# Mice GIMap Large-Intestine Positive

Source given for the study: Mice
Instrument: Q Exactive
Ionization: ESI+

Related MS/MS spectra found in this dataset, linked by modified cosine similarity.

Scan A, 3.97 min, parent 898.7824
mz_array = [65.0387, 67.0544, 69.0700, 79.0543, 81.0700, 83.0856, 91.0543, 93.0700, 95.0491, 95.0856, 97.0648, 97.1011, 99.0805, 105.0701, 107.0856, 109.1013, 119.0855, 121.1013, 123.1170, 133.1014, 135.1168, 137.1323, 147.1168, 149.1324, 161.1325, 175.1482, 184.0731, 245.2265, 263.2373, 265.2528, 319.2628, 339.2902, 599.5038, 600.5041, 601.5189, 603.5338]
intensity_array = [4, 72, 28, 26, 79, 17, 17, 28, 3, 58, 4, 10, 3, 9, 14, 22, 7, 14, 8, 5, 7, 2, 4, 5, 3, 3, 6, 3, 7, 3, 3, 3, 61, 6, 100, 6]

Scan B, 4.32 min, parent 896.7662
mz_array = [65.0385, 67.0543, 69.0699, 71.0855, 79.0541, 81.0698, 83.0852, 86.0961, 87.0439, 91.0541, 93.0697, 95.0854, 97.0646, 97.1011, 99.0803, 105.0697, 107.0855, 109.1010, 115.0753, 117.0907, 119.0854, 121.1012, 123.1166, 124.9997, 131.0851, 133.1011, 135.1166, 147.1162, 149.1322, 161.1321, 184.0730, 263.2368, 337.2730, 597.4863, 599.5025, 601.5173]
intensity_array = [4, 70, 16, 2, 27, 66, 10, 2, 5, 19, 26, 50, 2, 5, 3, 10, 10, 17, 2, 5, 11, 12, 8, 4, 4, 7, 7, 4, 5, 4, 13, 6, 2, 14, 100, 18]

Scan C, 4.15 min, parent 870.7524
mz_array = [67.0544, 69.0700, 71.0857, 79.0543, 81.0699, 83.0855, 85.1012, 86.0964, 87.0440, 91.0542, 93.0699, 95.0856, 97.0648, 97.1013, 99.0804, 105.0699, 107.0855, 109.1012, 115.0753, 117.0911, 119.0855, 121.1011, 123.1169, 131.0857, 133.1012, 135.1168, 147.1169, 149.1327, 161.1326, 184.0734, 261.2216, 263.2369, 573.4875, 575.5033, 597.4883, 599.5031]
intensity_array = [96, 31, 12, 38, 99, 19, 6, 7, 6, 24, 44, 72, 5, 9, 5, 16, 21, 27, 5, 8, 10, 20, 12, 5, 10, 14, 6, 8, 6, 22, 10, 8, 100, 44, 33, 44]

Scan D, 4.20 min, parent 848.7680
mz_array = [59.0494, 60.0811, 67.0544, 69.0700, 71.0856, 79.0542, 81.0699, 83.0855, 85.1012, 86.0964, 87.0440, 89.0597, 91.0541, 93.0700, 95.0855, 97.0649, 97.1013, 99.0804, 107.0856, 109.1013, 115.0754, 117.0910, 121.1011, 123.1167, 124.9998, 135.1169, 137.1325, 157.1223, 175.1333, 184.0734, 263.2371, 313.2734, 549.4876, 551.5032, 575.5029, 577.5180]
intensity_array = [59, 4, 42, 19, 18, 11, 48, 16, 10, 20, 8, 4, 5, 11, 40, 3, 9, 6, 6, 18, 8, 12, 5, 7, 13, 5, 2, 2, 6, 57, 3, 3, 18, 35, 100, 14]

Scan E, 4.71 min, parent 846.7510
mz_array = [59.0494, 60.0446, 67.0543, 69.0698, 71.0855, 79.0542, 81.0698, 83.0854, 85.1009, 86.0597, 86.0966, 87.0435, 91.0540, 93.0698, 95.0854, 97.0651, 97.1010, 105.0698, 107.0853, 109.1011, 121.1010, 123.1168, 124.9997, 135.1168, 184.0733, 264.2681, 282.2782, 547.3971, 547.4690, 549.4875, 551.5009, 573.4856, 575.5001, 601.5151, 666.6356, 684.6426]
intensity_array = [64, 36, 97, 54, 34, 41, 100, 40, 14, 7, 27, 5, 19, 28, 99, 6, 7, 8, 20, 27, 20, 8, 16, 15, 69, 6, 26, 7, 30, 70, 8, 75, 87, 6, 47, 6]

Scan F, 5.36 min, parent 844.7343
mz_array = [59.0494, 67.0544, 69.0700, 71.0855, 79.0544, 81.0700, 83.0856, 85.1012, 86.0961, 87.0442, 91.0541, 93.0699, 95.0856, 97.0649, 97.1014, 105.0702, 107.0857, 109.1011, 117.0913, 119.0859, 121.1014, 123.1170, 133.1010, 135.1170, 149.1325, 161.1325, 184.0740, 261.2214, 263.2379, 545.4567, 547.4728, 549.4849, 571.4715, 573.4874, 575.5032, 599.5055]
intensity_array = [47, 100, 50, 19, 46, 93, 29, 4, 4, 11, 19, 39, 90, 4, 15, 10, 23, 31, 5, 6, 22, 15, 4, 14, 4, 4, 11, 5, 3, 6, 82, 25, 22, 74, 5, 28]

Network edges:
A vs B: delta m/z 2.0162, +H2
A vs C: delta m/z 28.0300, +C2H4
C vs F: delta m/z 26.0181, +C2H2
E vs F: delta m/z 2.0167, +H2
D vs E: delta m/z 2.0170, +H2

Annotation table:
A: triacylglycerol; TG 54:5; C57H100O6; [M+NH4]+.
B: Level 3: TG 54:6 | C57H98O6 | [M+NH4]+.
C: Lipid: TG 52:5 (C55H96O6, [M+NH4]+). Sum composition; the individual chains are not resolved.
F: Ion formula probably C53H98NO6+.
E: The ion is best explained as C53H100NO6+.
D: Formula only (level 4): ion C53H102NO6+; adduct uncertain.
